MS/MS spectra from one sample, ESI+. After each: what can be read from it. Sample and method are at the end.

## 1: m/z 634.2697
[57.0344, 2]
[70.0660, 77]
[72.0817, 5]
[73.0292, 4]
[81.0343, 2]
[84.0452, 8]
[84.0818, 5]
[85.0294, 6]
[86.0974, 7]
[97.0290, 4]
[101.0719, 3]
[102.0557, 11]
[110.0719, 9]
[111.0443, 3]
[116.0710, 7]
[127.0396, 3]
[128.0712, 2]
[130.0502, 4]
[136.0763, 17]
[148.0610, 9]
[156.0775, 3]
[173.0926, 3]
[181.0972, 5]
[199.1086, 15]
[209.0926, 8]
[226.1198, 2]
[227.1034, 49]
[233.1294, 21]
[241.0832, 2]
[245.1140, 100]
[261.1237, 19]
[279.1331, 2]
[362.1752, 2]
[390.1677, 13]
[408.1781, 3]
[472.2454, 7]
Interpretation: Peaks explained: 261.1237 C14H17N2O3+, 245.1140 C10H17N2O5+, 233.1294 C13H17N2O2+, 227.1034 C10H15N2O4+, 136.0763 C8H10NO+, 70.0660 C4H8N+. Likely formula C29H39N5O11 ([M+H]+, ion C29H40N5O11+). Likely class: Polypeptides. (p = 0.99). Observed at 382 s.

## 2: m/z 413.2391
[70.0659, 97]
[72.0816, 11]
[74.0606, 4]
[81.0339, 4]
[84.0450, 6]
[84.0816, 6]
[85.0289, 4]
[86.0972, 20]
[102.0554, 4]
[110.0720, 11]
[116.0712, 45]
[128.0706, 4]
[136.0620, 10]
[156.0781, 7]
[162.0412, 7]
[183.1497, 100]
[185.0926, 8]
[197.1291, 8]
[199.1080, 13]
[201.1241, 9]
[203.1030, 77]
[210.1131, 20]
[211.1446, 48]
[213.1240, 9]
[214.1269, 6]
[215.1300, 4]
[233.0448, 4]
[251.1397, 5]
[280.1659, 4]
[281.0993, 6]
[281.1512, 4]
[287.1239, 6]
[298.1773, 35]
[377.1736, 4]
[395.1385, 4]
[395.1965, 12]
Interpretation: Main product ions: 211.1446 C11H19N2O2+, 203.1030 C8H15N2O4+, 183.1497 C10H19N2O+, 70.0659 C4H8N+. Likely formula C19H32N4O6 ([M+H]+, ion C19H33N4O6+). Likely class: Polypeptides. (p = 1.00). Observed at 384 s.

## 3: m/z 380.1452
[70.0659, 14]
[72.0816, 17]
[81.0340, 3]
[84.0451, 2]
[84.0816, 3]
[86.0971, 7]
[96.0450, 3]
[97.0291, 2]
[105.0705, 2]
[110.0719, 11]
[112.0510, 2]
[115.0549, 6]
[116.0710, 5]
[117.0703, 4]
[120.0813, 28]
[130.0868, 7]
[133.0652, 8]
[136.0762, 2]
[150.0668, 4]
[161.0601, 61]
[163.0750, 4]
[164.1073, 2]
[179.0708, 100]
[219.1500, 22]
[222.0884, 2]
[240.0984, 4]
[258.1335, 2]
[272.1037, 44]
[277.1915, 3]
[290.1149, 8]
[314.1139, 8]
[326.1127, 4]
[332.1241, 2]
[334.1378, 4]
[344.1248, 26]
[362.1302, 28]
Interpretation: Fragment formulas: 344.1248 C17H18N3O5+, 272.1037 C14H14N3O3+, 219.1500 C13H19N2O+, 179.0708 C10H11O3+, 161.0601 C10H9O2+, 120.0813 C8H10N+. Tentative composition C17H22N3O7+. (p = 0.51). Observed at 384 s.

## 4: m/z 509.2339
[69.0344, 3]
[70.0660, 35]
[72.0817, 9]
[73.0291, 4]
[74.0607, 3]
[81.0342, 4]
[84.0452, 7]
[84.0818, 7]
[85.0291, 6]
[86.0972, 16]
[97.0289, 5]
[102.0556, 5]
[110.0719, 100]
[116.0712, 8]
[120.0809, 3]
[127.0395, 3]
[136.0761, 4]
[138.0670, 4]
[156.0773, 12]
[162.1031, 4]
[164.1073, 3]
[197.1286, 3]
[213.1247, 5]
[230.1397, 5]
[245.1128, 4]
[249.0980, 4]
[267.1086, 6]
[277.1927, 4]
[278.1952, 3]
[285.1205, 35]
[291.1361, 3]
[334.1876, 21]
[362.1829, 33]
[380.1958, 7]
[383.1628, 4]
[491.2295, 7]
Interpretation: Peaks explained: 110.0719 C5H8N3+, 70.0660 C4H8N+. Likely formula C22H32N6O8 ([M+H]+, ion C22H33N6O8+). Likely class: Polypeptides. (p = 0.97). Observed at 384 s.

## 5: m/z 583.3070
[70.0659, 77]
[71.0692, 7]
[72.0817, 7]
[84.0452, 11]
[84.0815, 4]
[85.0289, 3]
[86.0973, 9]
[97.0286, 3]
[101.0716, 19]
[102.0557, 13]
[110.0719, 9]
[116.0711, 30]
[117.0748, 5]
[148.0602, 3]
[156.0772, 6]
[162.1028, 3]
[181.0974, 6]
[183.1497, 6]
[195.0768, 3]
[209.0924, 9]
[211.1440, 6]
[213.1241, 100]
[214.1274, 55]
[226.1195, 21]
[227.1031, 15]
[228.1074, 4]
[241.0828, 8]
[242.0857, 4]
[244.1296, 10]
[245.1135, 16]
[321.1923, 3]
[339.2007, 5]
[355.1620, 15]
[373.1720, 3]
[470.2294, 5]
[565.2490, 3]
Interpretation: Likely formula C26H42N6O9 ([M+H]+, ion C26H43N6O9+). (p = 1.00). Observed at 386 s.

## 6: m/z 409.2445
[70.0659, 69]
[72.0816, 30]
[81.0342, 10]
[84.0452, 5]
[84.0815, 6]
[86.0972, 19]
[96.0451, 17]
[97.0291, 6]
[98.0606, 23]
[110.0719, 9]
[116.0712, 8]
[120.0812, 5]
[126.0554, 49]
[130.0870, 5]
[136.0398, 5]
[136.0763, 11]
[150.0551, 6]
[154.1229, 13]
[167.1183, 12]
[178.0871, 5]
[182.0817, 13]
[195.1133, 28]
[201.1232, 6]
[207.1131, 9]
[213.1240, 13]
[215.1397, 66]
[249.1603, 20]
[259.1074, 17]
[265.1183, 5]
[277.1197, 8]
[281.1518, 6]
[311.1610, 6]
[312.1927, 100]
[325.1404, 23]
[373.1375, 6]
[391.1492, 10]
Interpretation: Fragments: 312.1927 C15H26N3O4+, 215.1397 C10H19N2O3+, 70.0659 C4H8N+. Likely formula C20H32N4O5 ([M+H]+, ion C20H33N4O5+). Likely class: Polypeptides. (p = 1.00). Observed at 386 s.

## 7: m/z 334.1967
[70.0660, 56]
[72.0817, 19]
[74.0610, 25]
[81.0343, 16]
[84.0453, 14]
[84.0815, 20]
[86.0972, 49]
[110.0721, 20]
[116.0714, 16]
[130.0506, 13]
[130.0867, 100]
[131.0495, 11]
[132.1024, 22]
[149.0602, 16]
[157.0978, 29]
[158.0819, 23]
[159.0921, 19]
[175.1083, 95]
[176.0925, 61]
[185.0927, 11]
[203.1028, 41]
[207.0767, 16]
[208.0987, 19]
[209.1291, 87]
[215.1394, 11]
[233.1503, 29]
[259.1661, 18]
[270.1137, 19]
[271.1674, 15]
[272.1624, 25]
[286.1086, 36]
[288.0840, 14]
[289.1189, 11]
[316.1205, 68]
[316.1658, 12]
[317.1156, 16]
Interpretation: Likely formula C14H27N3O6 ([M+H]+, ion C14H28N3O6+). (p = 0.98). Observed at 386 s.

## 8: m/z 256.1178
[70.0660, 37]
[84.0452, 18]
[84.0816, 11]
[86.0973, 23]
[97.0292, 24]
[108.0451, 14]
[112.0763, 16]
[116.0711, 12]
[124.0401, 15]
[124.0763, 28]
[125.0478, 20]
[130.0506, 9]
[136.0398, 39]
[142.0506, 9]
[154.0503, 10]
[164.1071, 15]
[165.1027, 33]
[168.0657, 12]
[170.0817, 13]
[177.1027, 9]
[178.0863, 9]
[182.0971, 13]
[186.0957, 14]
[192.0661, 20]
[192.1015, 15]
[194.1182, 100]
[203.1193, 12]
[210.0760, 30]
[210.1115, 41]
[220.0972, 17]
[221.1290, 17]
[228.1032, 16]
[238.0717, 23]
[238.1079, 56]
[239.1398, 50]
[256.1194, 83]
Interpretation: Assigned ions: 238.1079 C12H16NO4+, 194.1182 C11H16NO2+, 136.0398 C7H6NO2+. Likely formula C12H17NO5 ([M+H]+, ion C12H18NO5+). Likely class: Carboxylic acids and derivatives. (p = 0.96). Observed at 386 s.

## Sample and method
Source given for the study: cereal vinegar sediment (food)
Acquired on: Q Exactive HF-X
Study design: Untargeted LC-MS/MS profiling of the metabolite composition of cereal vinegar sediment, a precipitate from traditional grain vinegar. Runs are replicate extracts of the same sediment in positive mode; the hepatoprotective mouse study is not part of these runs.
Sample: material: cereal vinegar sediment; method: positive mode, HSS T3, Q Exactive HF-X; extract: 80% methanol
Study: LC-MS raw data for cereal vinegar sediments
